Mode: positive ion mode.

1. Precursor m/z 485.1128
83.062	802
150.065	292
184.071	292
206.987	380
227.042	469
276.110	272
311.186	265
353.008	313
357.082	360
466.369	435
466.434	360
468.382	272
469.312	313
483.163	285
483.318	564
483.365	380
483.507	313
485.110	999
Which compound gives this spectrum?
No annotation. RT = 6.8 min

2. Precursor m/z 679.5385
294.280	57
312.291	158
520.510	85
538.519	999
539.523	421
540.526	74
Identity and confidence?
Lipid PE-Cer 34:0;O3 (C36H75N2O7P, [M+H]+); chains and positions are not fixed. Confidence 0.96. RT = 6.9 min.
Peak formulas, by exact mass: 294.280: C19H36NO+ | 312.291: C19H38NO2+ | 520.510: C34H66NO2+ | 538.519: C34H68NO3+

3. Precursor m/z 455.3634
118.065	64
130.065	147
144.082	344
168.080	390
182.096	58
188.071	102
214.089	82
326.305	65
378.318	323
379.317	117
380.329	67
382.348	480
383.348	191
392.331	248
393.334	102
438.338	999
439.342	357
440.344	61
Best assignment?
C29H47N2O2+; most likely C29H46N2O2 as [M+H]+. No structure assigned. Confidence 0.95. RT = 6.6 min.
Peak formulas, by exact mass: 118.065: C8H8N+ | 130.065: C9H8N+ | 144.082: C10H10N+ | 182.096: C13H12N+ | 188.071: C11H10NO2+ | 326.305: C20H40NO2+ | 378.318: C27H40N+ (loss of C2H7NO2) | 382.348: C27H44N+ (loss of C2H3NO2) | 392.331: C28H42N+ (loss of CH5NO2) | 438.338: C29H44NO2+ (loss of NH3)
Ranked candidates for C29H46N2O2 [M+H]+: 0.20 CCCCCCCCCCCCCCCCCC1NC(C(=O)O)Cc2c1[nH]c1ccccc21 (in silico) | 0.80 something else

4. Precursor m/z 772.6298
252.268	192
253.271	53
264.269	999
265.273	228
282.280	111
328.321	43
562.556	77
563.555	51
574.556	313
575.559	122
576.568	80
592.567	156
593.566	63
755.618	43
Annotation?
C44H86NO9+; most likely C44H85NO9 as [M+H]+. No structure assigned. Confidence 0.96. RT = 7.0 min.
Peak formulas, by exact mass: 252.268: C17H34N+ | 264.269: C18H34N+ | 282.280: C18H36NO+ | 328.321: C20H42NO2+ | 562.556: C37H72NO2+ | 563.555: C41H71+ | 574.556: C38H72NO2+ | 592.567: C38H74NO3+ | 593.566: C42H73O+

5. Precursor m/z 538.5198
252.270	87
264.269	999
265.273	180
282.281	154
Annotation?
Head-group and chain ions give ceramide: Cer 18:1;O2/16:0, C34H67NO3, [M+H]+. RT = 6.7 min.
Peak formulas, by exact mass: 252.270: C17H34N+ | 264.269: C18H34N+ | 282.281: C18H36NO+

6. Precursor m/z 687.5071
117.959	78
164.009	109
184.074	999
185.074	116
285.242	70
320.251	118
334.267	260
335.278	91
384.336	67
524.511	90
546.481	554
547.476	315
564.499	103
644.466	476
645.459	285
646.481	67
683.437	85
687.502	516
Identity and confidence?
Ion formula C35H73N2NaO7P+; adduct and structure open. Class: Organic phosphoric acids and derivatives. Another ion of the same compound would help confirm this. Confidence 0.94. RT = 6.6 min.
Peak formulas, by exact mass: 164.009: C2H8NNaO4P+ | 564.499: C33H67NNaO4+ | 644.466: C33H68NNaO7P+ (loss of C2H5N) | 645.459: C32H67N2NaO7P+ (loss of C3H6) | 687.502: precursor

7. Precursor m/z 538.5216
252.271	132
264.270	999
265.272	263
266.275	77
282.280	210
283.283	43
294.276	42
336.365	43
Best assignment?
[M+H]+ of Cer 18:1;O2/16:0, C34H67NO3 (rule-based lipid annotation). RT = 6.7 min.
Peak formulas, by exact mass: 264.270: C18H34N+ | 282.280: C18H36NO+ | 336.365: C23H46N+

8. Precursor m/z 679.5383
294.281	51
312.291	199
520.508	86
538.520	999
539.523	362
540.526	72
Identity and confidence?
C36H76N2O7P+; most likely C36H75N2O7P as [M+H]+. No structure assigned. Class: Organic phosphoric acids and derivatives. Confidence 0.98. RT = 6.9 min.
Peak formulas, by exact mass: 294.281: C19H36NO+ | 312.291: C19H38NO2+ | 520.508: C34H66NO2+ | 538.520: C34H68NO3+

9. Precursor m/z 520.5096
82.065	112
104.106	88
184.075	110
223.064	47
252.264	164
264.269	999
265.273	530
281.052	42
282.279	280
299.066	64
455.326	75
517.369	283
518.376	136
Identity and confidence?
[M+H-H2O]+ of Cer 18:1;O2/16:0, C34H67NO3 (rule-based lipid annotation). RT = 6.7 min.
Peak formulas, by exact mass: 82.065: C5H8N+ | 264.269: C18H34N+ | 282.279: C18H36NO+

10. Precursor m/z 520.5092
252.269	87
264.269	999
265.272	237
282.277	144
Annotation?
Ion formula C34H66NO2+; adduct and structure open. Class: Sphingolipids. Confidence 1.00. RT = 6.8 min.
Peak formulas, by exact mass: 252.269: C17H34N+ | 264.269: C18H34N+

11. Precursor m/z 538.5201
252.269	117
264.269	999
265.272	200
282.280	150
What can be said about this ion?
Level 3: Cer 18:1;O2/16:0 | C34H67NO3 | [M+H]+. RT = 6.8 min.
Peak formulas, by exact mass: 252.269: C17H34N+ | 264.269: C18H34N+ | 282.280: C18H36NO+

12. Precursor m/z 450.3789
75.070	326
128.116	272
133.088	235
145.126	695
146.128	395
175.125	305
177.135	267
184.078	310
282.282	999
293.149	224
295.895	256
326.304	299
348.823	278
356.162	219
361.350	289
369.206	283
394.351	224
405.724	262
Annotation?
Unassigned. RT = 6.7 min

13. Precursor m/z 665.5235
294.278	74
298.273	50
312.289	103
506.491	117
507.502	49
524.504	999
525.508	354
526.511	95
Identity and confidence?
C35H74N2O7P+; most likely C35H73N2O7P as [M+H]+. No structure assigned. Class: Organic phosphoric acids and derivatives. Confidence 0.97. RT = 6.6 min.
Peak formulas, by exact mass: 298.273: C18H36NO2+ | 312.289: C19H38NO2+ | 524.504: C33H66NO3+

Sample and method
Sample origin: Bacteroides cellulosilyticus
MS platform: maXis
Run details: extract: methanol; material: bacterial culture; medium: fecal culture medium with bile salts; strain: Bacteroides cellulosilyticus CL02T12C19; time: 72 h anaerobic incubation; method: polar C18 reverse phase, positive ESI, maXis Q-ToF
Study: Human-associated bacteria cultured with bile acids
